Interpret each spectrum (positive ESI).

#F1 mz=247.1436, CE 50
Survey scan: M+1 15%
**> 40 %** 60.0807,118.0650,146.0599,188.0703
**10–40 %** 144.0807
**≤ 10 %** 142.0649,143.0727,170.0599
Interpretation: [M+H]+, C14H18N2O2, C[N+](C)(C)C(Cc1c[nH]c2ccccc12)C(=O)[O-], Hypaphorine [level 2]. Observed at 3.1 min.
Peak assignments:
- 188.0703 = C11H10NO2+ (loss of C3H9N)
- 170.0599 = C11H8NO+ (loss of C3H11NO)
- 146.0599 = C9H8NO+
- 144.0807 = C10H10N+
- 142.0649 = C10H8N+
- 118.0650 = C8H8N+ (piece *c1c[nH]c2ccccc12)
- 60.0807 = C3H10N+ protonated trimethylamine

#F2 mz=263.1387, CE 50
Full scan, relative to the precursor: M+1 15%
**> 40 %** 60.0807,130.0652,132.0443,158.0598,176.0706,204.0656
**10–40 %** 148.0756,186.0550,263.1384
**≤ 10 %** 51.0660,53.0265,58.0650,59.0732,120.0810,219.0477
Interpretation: The ion is C14H19N2O3+. Observed at 3.1 min.
Peak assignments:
- 263.1384 = C14H19N2O3+ precursor
- 204.0656 = C11H10NO3+ (loss of C3H9N)
- 186.0550 = C11H8NO2+ (loss of C3H11NO)
- 176.0706 = C10H10NO2+ (loss of C4H9NO)
- 158.0598 = C10H8NO+
- 148.0756 = C9H10NO+
- 132.0443 = C8H6NO+
- 130.0652 = C9H8N+
- 120.0810 = C8H10N+
- 60.0807 = C3H10N+
- 58.0650 = C3H8N+

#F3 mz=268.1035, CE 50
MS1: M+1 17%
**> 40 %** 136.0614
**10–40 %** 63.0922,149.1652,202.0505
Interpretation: The ion is C10H14N5O4+. Observed at 3.4 min.
Peak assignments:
- 136.0614 = C5H6N5+
Ranked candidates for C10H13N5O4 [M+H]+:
- 15% 2-(hydroxymethyl)-5-(2-imino-1H-purin-9-yl)oxolane-3,4-diol, N=c1nc2c(c[nH]1)ncn2C1OC(CO)C(O)C1O
- 6% Adenosine, Nc1ncnc2c1ncn2C1OC(CO)C(O)C1O
- 4% 2-(6-aminopurin-9-yl)oxane-3,4,5-triol, Nc1ncnc2c1ncn2C1OCC(O)C(O)C1O
- 75% something else

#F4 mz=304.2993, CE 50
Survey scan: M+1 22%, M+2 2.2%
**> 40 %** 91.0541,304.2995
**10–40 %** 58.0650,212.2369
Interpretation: The ion is C21H38N+. Observed at 3.4 min.
Peak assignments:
- 304.2995 = C21H38N+ precursor
- 212.2369 = C14H30N+ (loss of C7H8)
- 91.0541 = C7H7+
- 58.0650 = C3H8N+

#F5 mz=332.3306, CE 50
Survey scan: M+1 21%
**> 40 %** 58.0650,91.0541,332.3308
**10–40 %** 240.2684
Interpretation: The ion is C23H42N+. Observed at 3.6 min.
Peak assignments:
- 332.3308 = C23H42N+ precursor
- 240.2684 = C16H34N+ (loss of C7H8)
- 91.0541 = C7H7+
- 58.0650 = C3H8N+

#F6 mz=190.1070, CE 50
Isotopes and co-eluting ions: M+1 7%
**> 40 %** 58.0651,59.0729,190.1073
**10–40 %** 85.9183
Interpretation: The ion is C8H16NO4+. Observed at 3.6 min.
Peak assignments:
- 190.1073 = C8H16NO4+ precursor
- 58.0651 = C3H8N+

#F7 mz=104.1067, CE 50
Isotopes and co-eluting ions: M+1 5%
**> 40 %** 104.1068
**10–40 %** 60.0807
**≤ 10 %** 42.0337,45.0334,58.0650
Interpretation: C5H14NO, seen as [M]+. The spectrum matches Choline, C[N+](C)(C)CCO (MSI level 2). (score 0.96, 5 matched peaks). Observed at 3.7 min.
Peak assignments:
- 104.1068 = C5H14NO+ precursor
- 60.0807 = C3H10N+ protonated trimethylamine
- 58.0650 = C3H8N+ dimethyliminium
- 45.0334 = C2H5O+ (loss of C3H9N)

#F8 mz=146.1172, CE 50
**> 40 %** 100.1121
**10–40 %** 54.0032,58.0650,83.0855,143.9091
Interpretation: The ion is C7H16NO2+. Observed at 3.7 min.
Peak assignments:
- 100.1121 = C6H14N+ (loss of CH2O2)
- 83.0855 = C6H11+ (loss of CH5NO2)
- 58.0650 = C3H8N+ (loss of C4H8O2)

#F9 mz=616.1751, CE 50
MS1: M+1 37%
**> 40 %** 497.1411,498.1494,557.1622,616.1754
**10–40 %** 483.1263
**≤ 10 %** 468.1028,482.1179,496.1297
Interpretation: No annotation. Observed at 3.7 min.

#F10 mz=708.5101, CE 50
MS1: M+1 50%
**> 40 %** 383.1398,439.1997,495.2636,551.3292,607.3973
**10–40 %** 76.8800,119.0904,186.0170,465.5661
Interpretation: No annotation. Observed at 3.9 min.

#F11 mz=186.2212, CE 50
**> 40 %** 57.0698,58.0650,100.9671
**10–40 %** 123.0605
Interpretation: The ion is C12H28N+. Observed at 4.0 min.
Peak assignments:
- 58.0650 = C3H8N+
- 57.0698 = C4H9+

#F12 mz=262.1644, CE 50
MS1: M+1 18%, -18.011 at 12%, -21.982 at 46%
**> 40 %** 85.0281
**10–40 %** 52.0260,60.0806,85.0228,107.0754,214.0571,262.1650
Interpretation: acylcarnitine; CAR 5:0;O; C12H23NO5; [M+H]+. The places of the oxygens and of any double bond are not determined. Observed at 4.1 min.
Peak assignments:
- 262.1650 = C12H24NO5+ precursor
- 85.0281 = C4H5O2+
- 60.0806 = C3H10N+

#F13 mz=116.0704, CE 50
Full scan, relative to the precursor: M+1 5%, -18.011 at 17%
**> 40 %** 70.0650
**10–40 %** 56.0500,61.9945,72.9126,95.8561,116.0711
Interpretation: The ion is C5H10NO2+. Observed at 4.2 min.
Peak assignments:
- 116.0711 = C5H10NO2+ precursor
- 70.0650 = C4H8N+ (loss of CH2O2)
- 56.0500 = C3H6N+ (loss of C2H4O2)
Ranked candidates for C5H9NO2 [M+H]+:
- 37% 1-methylazetidine-2-carboxylic acid, CN1CCC1C(=O)O
- 63% something else

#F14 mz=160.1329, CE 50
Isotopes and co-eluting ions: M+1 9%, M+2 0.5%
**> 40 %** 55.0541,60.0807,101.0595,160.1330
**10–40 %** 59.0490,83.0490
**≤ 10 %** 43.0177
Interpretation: The ion is C8H18NO2+. Observed at 4.2 min.
Peak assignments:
- 160.1330 = C8H18NO2+ precursor
- 101.0595 = C5H9O2+ (loss of C3H9N)
- 83.0490 = C5H7O+ (loss of C3H11NO)
- 60.0807 = C3H10N+
- 59.0490 = C3H7O+
- 55.0541 = C4H7+
- 43.0177 = C2H3O+

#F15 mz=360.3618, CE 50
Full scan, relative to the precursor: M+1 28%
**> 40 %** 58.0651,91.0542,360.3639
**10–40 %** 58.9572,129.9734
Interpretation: The ion is C25H46N+. Class: Benzene and substituted derivatives. Observed at 4.3 min.
Peak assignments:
- 360.3639 = C25H46N+ precursor
- 91.0542 = C7H7+
- 58.0651 = C3H8N+

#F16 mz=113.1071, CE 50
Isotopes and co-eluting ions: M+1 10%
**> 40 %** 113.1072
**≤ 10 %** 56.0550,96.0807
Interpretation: The ion is C6H13N2+. Another ion of the same compound would help confirm this. Observed at 4.3 min.
Peak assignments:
- 113.1072 = C6H13N2+ precursor
- 96.0807 = C6H10N+ (loss of NH3)

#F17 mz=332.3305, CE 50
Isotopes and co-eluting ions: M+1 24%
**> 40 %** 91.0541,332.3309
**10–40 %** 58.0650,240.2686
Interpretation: The ion is C23H42N+. Class: Benzene and substituted derivatives. Observed at 4.6 min.
Peak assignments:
- 332.3309 = C23H42N+ precursor
- 240.2686 = C16H34N+ (loss of C7H8)
- 91.0541 = C7H7+
- 58.0650 = C3H8N+

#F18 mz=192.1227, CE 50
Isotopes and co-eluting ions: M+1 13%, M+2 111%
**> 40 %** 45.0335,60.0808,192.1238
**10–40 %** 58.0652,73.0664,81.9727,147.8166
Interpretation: The ion is C8H18NO4+. Observed at 4.6 min.
Peak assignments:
- 192.1238 = C8H18NO4+ precursor
- 60.0808 = C3H10N+
- 58.0652 = C3H8N+
- 45.0335 = C2H5O+

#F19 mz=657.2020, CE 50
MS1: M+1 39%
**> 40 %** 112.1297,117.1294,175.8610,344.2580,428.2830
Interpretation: Not annotated. Observed at 4.6 min.

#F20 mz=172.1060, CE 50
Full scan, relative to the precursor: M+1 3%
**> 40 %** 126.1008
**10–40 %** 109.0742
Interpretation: Unknown. Observed at 4.7 min.

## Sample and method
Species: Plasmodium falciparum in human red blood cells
Mass spectrometer: Thermo Orbitrap Exploris 240
Strain: PfD7-GFP
Time: 8 h
Material: red blood cells
Dose: 41 µM
Health: infected
Run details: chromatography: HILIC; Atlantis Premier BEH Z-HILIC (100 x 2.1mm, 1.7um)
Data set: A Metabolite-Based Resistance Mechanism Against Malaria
